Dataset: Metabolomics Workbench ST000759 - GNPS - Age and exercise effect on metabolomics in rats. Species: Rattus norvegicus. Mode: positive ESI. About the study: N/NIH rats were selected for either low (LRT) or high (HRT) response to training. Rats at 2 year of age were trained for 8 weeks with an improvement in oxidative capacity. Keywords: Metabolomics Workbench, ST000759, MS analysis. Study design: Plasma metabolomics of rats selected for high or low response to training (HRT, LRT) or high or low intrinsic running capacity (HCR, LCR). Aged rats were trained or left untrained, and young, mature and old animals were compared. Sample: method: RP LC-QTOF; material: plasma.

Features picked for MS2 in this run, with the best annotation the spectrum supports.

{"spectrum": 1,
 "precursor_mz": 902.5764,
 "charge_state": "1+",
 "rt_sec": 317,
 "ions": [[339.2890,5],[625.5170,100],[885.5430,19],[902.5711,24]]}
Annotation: Likely formula C47H81O13P ([M+NH4]+, ion C47H85NO13P+). Likely class: Glycerophospholipids. Confidence 1.00.
Peak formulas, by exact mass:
  902.5711 C47H85NO13P+ (precursor)
  339.2890 C21H39O3+

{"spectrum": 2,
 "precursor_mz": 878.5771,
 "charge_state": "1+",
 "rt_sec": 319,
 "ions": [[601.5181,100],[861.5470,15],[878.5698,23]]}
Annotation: Likely formula C45H81O13P ([M+NH4]+, ion C45H85NO13P+). Likely class: Glycerophospholipids. Confidence 0.95.
Peak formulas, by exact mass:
  878.5698 C45H85NO13P+ (precursor)
  861.5470 C45H82O13P+ loss of NH3
  601.5181 C39H69O4+

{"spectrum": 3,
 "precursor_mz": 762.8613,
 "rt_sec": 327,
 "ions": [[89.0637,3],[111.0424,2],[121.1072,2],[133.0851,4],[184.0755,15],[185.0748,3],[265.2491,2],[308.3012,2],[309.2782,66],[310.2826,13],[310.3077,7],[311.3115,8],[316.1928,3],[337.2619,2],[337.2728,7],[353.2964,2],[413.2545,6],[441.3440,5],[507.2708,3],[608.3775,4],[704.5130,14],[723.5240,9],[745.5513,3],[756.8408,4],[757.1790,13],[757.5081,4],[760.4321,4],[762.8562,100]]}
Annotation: Unassigned.
